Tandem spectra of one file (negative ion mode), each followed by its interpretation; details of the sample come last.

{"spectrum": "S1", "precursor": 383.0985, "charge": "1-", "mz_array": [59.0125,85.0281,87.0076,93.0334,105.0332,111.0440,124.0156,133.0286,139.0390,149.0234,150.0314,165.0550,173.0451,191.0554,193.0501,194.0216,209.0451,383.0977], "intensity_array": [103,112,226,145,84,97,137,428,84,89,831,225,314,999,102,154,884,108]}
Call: Ion formula C17H19O10-; adduct and structure open. Collision energy 27.5.
Peaks:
  383.0977 precursor
  209.0451 C10H9O5-
  194.0216 C9H6O5-•
  193.0501 C10H9O4-
  191.0554 C7H11O6-
  173.0451 C7H9O5-
  165.0550 C9H9O3-
  150.0314 C8H6O3-•
  133.0286 C8H5O2-
  124.0156 C6H4O3-•

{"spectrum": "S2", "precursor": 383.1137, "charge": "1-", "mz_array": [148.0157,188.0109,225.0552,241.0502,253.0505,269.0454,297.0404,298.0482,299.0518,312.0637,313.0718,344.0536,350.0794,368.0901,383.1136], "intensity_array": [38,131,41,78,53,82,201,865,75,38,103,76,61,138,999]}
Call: Likely formula C21H20O7 ([M-H]-, ion C21H19O7-). Collision energy 27.5.
Peaks:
  383.1136 precursor
  368.0901 C20H16O7-•
  313.0718 C17H13O6-
  298.0482 C16H10O6-•
  297.0404 C16H9O6-
  269.0454 C15H9O5-
  253.0505 C15H9O4-
  241.0502 C14H9O4-
  225.0552 C14H9O3-

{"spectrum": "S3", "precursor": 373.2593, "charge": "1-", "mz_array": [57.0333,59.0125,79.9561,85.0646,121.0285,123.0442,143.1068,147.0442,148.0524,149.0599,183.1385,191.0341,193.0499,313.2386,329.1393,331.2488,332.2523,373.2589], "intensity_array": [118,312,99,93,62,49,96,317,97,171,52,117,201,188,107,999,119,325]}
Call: Ion formula C20H37O6-; adduct and structure open. Collision energy 27.5.
Peaks:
  373.2589 precursor
  331.2488 C18H35O5-
  313.2386 C18H33O4-
  183.1385 C11H19O2-
  149.0599 C9H9O2-
  147.0442 C9H7O2-
  143.1068 C8H15O2-
  123.0442 C7H7O2-
  121.0285 C7H5O2-

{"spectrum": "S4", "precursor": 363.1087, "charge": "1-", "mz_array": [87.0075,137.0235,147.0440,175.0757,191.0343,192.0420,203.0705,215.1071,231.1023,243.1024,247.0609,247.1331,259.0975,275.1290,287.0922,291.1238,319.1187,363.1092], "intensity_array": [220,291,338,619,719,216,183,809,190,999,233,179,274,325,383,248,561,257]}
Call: Likely formula C18H20O8 ([M-H]-, ion C18H19O8-). Collision energy 27.5.
Peaks:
  363.1092 precursor
  319.1187 C17H19O6-
  291.1238 C16H19O5-
  287.0922 C16H15O5-
  275.1290 C16H19O4-
  259.0975 C15H15O4-
  247.1331 C15H19O3-
  247.0609 C13H11O5-
  243.1024 C15H15O3-
  231.1023 C14H15O3-
  215.1071 C14H15O2-
  203.0705 C12H11O3-
  192.0420 C10H8O4-•
  191.0343 C10H7O4-
  175.0757 C11H11O2-
  137.0235 C7H5O3-

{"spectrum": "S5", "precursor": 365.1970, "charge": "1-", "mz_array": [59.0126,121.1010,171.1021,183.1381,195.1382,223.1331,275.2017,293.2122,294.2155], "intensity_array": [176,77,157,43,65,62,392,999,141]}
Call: Likely formula C20H30O6 ([M-H]-, ion C20H29O6-). Collision energy 27.5.
Peaks:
  293.2122 C18H29O3-
  275.2017 C18H27O2-
  223.1331 C13H19O3-
  195.1382 C12H19O2-
  183.1381 C11H19O2-
  171.1021 C9H15O3-

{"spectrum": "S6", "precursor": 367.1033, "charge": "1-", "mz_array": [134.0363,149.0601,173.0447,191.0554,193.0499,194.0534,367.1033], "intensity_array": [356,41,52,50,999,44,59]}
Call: 3-O-Feruloylquinic acid, C17H20O9, [M-H]-, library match (level 2). SMILES C1C(OC(=O)C=Cc2ccc(O)c(OC)c2)C(O)C(O)CC1(O)C(=O)O. Collision energy 27.5.
Peaks:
  367.1033 precursor
  193.0499 C10H9O4- (piece *OC(=O)C=Cc1ccc(O)c(OC)c1)
  191.0554 C7H11O6- quinate
  173.0447 C7H9O5- (piece *C1CC(O)(C(=O)O)CC(O)C1O)
  149.0601 C9H9O2- (piece *C=Cc1ccc(O)c(OC)c1)
  134.0363 C8H6O2-•

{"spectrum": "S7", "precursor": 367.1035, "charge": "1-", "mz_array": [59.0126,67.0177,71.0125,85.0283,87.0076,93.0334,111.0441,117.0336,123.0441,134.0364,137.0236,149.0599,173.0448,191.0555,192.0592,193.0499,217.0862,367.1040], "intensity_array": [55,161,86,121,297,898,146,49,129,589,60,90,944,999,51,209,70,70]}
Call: Neutral formula C17H20O9 ([M-H]-); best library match 3-O-Feruloylquinic acid, SMILES COc1cc(C=CC(=O)OC2CC(O)(C(=O)O)CC(O)C2O)ccc1O. Isomers are not excluded. Collision energy 27.5.
Peaks:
  367.1040 precursor
  193.0499 C10H9O4- (piece *OC(=O)C=Cc1ccc(O)c(OC)c1)
  191.0555 C7H11O6- quinate
  173.0448 C7H9O5- (piece *C1CC(O)(C(=O)O)CC(O)C1O)
  149.0599 C9H9O2- (piece *C=Cc1ccc(O)c(OC)c1)
  137.0236 C7H5O3-
  134.0364 C8H6O2-•
  117.0336 C8H5O-

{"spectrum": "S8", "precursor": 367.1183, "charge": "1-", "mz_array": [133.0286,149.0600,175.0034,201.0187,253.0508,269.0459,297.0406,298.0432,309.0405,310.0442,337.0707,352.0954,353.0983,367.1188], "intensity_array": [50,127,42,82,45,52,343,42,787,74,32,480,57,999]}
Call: [M-H]- of C21H20O6. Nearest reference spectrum Icaritin, COc1ccc(-c2oc3c(CC=C(C)C)c(O)cc(O)c3c(=O)c2O)cc1; the fit is partial, so an isomer is as likely. Alternative with the same formula: Glycycoumarin (COc1c(CC=C(C)C)c(O)cc2oc(=O)c(-c3ccc(O)cc3O)cc12). Belongs to Flavonoids. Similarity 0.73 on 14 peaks. Collision energy 27.5.
Peaks:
  367.1188 precursor
  352.0954 C20H16O6-•
  337.0707 C19H13O6-
  309.0405 C17H9O6-
  297.0406 C16H9O6-
  269.0459 C15H9O5-
  253.0508 C15H9O4-
  133.0286 C8H5O2-

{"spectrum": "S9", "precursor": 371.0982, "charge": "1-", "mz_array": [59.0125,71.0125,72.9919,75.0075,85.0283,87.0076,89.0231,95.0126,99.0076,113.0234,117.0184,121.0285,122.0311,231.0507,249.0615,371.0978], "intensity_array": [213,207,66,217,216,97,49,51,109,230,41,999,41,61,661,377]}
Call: Level 2: 6-(3-benzoyloxy-2-hydroxypropoxy)-3,4,5-trihydroxyoxane-2-carboxylic acid | C16H20O10 | [M-H]- | O=C(OCC(O)COC1OC(C(=O)O)C(O)C(O)C1O)c1ccccc1 Stereochemistry is not determined. Class: Organic oxygen compounds / Organooxygen compounds. Collision energy 27.5.
Peaks:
  371.0978 precursor
  249.0615 C9H13O8-
  231.0507 C9H11O7-
  121.0285 C7H5O2-
  117.0184 C4H5O4-

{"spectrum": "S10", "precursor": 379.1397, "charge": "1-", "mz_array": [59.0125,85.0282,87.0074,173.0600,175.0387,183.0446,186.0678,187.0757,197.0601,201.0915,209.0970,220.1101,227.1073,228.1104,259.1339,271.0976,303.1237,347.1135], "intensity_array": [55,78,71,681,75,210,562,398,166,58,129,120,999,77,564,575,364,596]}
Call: Likely formula C19H24O8 ([M-H]-, ion C19H23O8-). Collision energy 27.5.
Peaks:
  347.1135 C18H19O7-
  303.1237 C17H19O5-
  271.0976 C16H15O4-
  259.1339 C16H19O3-
  227.1073 C15H15O2-
  220.1101 C13H16O3-•
  209.0970 C15H13O-
  201.0915 C13H13O2-
  197.0601 C13H9O2-
  187.0757 C12H11O2-
  186.0678 C12H10O2-•
  183.0446 C12H7O2-
  173.0600 C11H9O2-

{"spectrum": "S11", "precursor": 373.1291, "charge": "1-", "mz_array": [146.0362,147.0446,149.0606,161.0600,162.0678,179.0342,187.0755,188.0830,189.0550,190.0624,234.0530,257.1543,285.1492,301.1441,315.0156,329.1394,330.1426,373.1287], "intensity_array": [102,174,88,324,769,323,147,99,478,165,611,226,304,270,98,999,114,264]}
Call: Likely formula C20H22O7 ([M-H]-, ion C20H21O7-). Collision energy 27.5.
Peaks:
  373.1287 precursor
  329.1394 C19H21O5-
  301.1441 C18H21O4-
  285.1492 C18H21O3-
  257.1543 C17H21O2-
  234.0530 C12H10O5-•
  189.0550 C11H9O3-
  187.0755 C12H11O2-
  179.0342 C9H7O4-
  162.0678 C10H10O2-•
  161.0600 C10H9O2-
  149.0606 C9H9O2-
  147.0446 C9H7O2-

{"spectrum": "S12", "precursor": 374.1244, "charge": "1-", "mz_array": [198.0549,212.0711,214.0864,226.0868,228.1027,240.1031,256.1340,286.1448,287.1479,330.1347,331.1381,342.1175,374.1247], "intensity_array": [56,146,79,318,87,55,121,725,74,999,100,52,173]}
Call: Likely formula C19H21NO7 ([M-H]-, ion C19H20NO7-). Collision energy 27.5.
Peaks:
  374.1247 precursor
  330.1347 C18H20NO5-
  286.1448 C17H20NO3-
  256.1340 C16H18NO2-
  240.1031 C15H14NO2-
  228.1027 C14H14NO2-
  226.0868 C14H12NO2-
  214.0864 C13H12NO2-
  212.0711 C13H10NO2-

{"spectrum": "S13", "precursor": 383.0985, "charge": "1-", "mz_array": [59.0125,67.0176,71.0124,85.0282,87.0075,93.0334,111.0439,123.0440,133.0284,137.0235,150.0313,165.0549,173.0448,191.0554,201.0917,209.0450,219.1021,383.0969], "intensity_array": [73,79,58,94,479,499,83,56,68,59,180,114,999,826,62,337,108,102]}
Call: Ion formula C17H19O10-; adduct and structure open. Class: Organooxygen compounds. Collision energy 27.5.
Peaks:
  383.0969 precursor
  219.1021 C13H15O3-
  209.0450 C10H9O5-
  201.0917 C13H13O2-
  191.0554 C7H11O6-
  173.0448 C7H9O5-
  165.0549 C9H9O3-
  150.0313 C8H6O3-•
  137.0235 C7H5O3-

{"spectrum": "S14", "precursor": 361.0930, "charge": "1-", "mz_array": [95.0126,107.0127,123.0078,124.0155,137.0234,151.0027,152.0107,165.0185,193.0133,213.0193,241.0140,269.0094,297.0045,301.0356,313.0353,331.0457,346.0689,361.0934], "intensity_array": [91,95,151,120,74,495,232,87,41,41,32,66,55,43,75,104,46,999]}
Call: Ion formula C18H17O8-; adduct and structure open. Collision energy 27.5.
Peaks:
  361.0934 precursor
  331.0457 C16H11O8-
  313.0353 C16H9O7-
  301.0356 C15H9O7-
  193.0133 C9H5O5-
  165.0185 C8H5O4-
  152.0107 C7H4O4-•
  137.0234 C7H5O3-

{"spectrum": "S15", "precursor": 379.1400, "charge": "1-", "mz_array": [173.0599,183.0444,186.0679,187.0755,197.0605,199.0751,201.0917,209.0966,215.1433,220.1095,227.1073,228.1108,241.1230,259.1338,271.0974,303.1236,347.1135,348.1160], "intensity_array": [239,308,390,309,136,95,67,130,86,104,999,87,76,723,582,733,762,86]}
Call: Likely formula C19H24O8 ([M-H]-, ion C19H23O8-). Collision energy 27.5.
Peaks:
  347.1135 C18H19O7-
  303.1236 C17H19O5-
  271.0974 C16H15O4-
  259.1338 C16H19O3-
  241.1230 C16H17O2-
  227.1073 C15H15O2-
  220.1095 C13H16O3-•
  215.1433 C15H19O-
  209.0966 C15H13O-
  201.0917 C13H13O2-
  197.0605 C13H9O2-
  187.0755 C12H11O2-
  186.0679 C12H10O2-•
  183.0444 C12H7O2-
  173.0599 C11H9O2-

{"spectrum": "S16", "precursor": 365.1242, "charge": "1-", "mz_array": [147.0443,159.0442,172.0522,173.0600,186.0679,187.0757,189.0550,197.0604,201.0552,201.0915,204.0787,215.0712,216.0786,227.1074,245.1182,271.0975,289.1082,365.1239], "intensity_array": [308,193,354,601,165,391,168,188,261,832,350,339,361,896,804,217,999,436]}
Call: Likely formula C18H22O8 ([M-H]-, ion C18H21O8-). Collision energy 27.5.
Peaks:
  365.1239 precursor
  289.1082 C16H17O5-
  271.0975 C16H15O4-
  245.1182 C15H17O3-
  227.1074 C15H15O2-
  216.0786 C13H12O3-•
  215.0712 C13H11O3-
  204.0787 C12H12O3-•
  201.0915 C13H13O2-
  201.0552 C12H9O3-
  197.0604 C13H9O2-
  189.0550 C11H9O3-
  187.0757 C12H11O2-
  186.0679 C12H10O2-•
  173.0600 C11H9O2-
  172.0522 C11H8O2-•
  159.0442 C10H7O2-
  147.0443 C9H7O2-

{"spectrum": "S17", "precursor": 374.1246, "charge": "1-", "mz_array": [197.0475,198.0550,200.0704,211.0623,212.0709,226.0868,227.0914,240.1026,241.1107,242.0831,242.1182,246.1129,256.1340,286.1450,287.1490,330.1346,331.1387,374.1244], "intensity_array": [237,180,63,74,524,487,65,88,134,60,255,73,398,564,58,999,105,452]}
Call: Likely formula C19H21NO7 ([M-H]-, ion C19H20NO7-). Collision energy 27.5.
Peaks:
  374.1244 precursor
  330.1346 C18H20NO5-
  286.1450 C17H20NO3-
  256.1340 C16H18NO2-
  246.1129 C14H16NO3-
  242.1182 C15H16NO2-
  242.0831 C14H12NO3-
  241.1107 C15H15NO2-•
  240.1026 C15H14NO2-
  226.0868 C14H12NO2-
  212.0709 C13H10NO2-
  198.0550 C12H8NO2-
  197.0475 C12H7NO2-•

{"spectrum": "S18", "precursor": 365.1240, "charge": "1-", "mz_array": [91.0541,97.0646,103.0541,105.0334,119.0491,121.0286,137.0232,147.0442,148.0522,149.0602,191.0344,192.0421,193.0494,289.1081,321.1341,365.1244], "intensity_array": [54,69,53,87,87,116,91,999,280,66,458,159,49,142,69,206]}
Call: Likely formula C18H22O8 ([M-H]-, ion C18H21O8-). Collision energy 27.5.
Peaks:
  365.1244 precursor
  321.1341 C17H21O6-
  289.1081 C16H17O5-
  192.0421 C10H8O4-•
  191.0344 C10H7O4-
  149.0602 C9H9O2-
  148.0522 C9H8O2-•
  147.0442 C9H7O2-
  121.0286 C7H5O2-

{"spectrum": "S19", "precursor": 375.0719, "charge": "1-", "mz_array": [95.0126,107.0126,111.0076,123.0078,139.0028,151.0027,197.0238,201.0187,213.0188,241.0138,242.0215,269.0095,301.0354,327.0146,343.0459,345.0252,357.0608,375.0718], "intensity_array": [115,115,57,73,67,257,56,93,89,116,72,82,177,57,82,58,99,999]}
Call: Ion formula C18H15O9-; adduct and structure open. Collision energy 27.5.
Peaks:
  375.0718 precursor
  357.0608 C18H13O8-
  345.0252 C16H9O9-
  343.0459 C17H11O8-
  301.0354 C15H9O7-

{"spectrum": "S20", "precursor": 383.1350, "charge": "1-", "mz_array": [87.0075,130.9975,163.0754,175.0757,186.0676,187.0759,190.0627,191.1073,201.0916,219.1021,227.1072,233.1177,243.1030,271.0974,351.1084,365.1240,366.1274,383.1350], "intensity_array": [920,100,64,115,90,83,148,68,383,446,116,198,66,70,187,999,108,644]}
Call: Likely formula C18H24O9 ([M-H]-, ion C18H23O9-). Collision energy 27.5.
Peaks:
  383.1350 precursor
  365.1240 C18H21O8-
  351.1084 C17H19O8-
  271.0974 C16H15O4-
  243.1030 C15H15O3-
  233.1177 C14H17O3-
  227.1072 C15H15O2-
  219.1021 C13H15O3-
  201.0916 C13H13O2-
  191.1073 C12H15O2-
  190.0627 C11H10O3-•
  187.0759 C12H11O2-
  175.0757 C11H11O2-
  163.0754 C10H11O2-

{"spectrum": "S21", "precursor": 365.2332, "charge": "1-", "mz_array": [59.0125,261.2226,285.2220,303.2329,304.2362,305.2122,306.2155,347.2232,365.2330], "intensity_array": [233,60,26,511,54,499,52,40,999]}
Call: Ion formula C21H33O5-; adduct and structure open. Collision energy 27.5.
Peaks:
  365.2330 precursor
  347.2232 C21H31O4-
  305.2122 C19H29O3-
  303.2329 C20H31O2-
  285.2220 C20H29O-
  261.2226 C18H29O-

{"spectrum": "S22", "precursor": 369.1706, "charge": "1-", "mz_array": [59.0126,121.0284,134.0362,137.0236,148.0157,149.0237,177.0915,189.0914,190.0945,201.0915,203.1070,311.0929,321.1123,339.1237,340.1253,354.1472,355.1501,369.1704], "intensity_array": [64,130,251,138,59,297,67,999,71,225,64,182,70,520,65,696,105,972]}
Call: Likely formula C22H26O5 ([M-H]-, ion C22H25O5-). Collision energy 27.5.
Peaks:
  369.1704 precursor
  354.1472 C21H22O5-•
  339.1237 C20H19O5-
  321.1123 C20H17O4-
  311.0929 C18H15O5-
  203.1070 C13H15O2-
  201.0915 C13H13O2-
  189.0914 C12H13O2-
  177.0915 C11H13O2-
  149.0237 C8H5O3-
  137.0236 C7H5O3-

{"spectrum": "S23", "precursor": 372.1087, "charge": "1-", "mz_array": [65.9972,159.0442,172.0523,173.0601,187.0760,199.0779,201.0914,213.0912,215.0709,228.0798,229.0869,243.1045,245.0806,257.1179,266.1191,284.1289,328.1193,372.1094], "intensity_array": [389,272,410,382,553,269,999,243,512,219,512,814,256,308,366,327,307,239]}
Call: Tentative composition C19H18NO7-. Collision energy 27.5.
Peaks:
  372.1094 precursor
  328.1193 C18H18NO5-
  284.1289 C17H18NO3-
  266.1191 C17H16NO2-
  257.1179 C16H17O3-
  243.1045 C18H13N-•
  229.0869 C14H13O3-
  228.0798 C14H12O3-•
  215.0709 C13H11O3-
  213.0912 C14H13O2-
  201.0914 C13H13O2-
  187.0760 C12H11O2-
  173.0601 C11H9O2-
  172.0523 C11H8O2-•
  159.0442 C10H7O2-

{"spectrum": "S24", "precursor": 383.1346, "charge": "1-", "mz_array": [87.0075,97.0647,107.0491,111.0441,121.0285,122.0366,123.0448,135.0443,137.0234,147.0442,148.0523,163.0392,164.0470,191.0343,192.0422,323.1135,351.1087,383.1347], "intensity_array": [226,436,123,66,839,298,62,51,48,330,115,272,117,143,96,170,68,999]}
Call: Ion formula C18H23O9-; adduct and structure open. Collision energy 27.5.
Peaks:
  383.1347 precursor
  351.1087 C17H19O8-
  323.1135 C16H19O7-
  192.0422 C10H8O4-•
  191.0343 C10H7O4-
  164.0470 C9H8O3-•
  163.0392 C9H7O3-
  148.0523 C9H8O2-•
  147.0442 C9H7O2-
  137.0234 C7H5O3-
  135.0443 C8H7O2-
  123.0448 C7H7O2-
  122.0366 C7H6O2-•
  121.0285 C7H5O2-

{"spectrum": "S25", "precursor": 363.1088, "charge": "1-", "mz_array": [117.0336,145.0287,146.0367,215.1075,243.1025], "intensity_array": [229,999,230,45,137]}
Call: Likely formula C18H20O8 ([M-H]-, ion C18H19O8-). Collision energy 27.5.
Peaks:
  243.1025 C15H15O3-
  215.1075 C14H15O2-
  146.0367 C9H6O2-•
  145.0287 C9H5O2-
  117.0336 C8H5O-

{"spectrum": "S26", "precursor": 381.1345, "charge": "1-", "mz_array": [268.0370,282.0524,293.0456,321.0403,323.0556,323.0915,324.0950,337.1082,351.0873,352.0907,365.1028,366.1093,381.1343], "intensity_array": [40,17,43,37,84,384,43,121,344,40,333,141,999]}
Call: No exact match. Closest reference: Velutin, COc1cc(O)c2c(=O)cc(-c3ccc(O)c(OC)c3)oc2c1 ([M-H]- 313.0718), shifted by +68.0626 (+C5H8). Ion C22H21O6-, neutral C22H22O6. The scaffold is a hypothesis. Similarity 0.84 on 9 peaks. Collision energy 27.5.
Peaks:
  381.1343 precursor
  365.1028 C21H17O6-
  351.0873 C20H15O6-
  337.1082 C20H17O5-
  323.0915 C19H15O5-
  268.0370 C15H8O5-•

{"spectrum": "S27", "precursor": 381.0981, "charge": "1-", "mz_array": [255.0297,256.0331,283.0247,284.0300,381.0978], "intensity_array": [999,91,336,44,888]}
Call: Likely formula C21H18O7 ([M-H]-, ion C21H17O7-). Collision energy 27.5.
Candidates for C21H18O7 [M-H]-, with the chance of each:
  CC=C(C)C(=O)Oc1c(O)cc(O)c2c(=O)c(OC)c(-c3ccccc3)oc12, p=0.07
  CC=C(C)C(=O)Oc1c(-c2ccc(OC)cc2)oc2cc(O)cc(O)c2c1=O (in silico), p=0.03
  not listed, p=0.90

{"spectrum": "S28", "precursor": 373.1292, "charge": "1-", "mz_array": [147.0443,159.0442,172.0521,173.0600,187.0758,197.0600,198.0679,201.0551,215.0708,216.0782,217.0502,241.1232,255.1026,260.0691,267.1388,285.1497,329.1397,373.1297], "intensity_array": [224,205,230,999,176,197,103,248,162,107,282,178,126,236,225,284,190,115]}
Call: Likely formula C20H22O7 ([M-H]-, ion C20H21O7-). Collision energy 27.5.
Peaks:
  373.1297 precursor
  329.1397 C19H21O5-
  285.1497 C18H21O3-
  267.1388 C18H19O2-
  260.0691 C14H12O5-•
  255.1026 C16H15O3-
  241.1232 C16H17O2-
  217.0502 C12H9O4-
  216.0782 C13H12O3-•
  215.0708 C13H11O3-
  201.0551 C12H9O3-
  198.0679 C13H10O2-•
  197.0600 C13H9O2-
  187.0758 C12H11O2-
  173.0600 C11H9O2-
  172.0521 C11H8O2-•
  159.0442 C10H7O2-
  147.0443 C9H7O2-

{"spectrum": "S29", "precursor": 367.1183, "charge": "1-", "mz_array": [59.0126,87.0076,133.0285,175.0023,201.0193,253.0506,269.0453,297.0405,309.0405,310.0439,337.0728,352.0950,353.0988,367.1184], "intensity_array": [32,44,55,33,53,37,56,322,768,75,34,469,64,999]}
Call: Level 3: C21H20O6 | [M-H]- | Icaritin or isomer | COc1ccc(-c2oc3c(CC=C(C)C)c(O)cc(O)c3c(=O)c2O)cc1 The isomer Glycycoumarin (COc1c(CC=C(C)C)c(O)cc2oc(=O)c(-c3ccc(O)cc3O)cc12) fits about as well. Belongs to Phenylpropanoids and polyketides > Flavonoids. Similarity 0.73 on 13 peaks. Collision energy 27.5.
Peaks:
  367.1184 precursor
  352.0950 C20H16O6-•
  337.0728 C19H13O6-
  309.0405 C17H9O6-
  297.0405 C16H9O6-
  269.0453 C15H9O5-
  253.0506 C15H9O4-
  133.0285 C8H5O2-
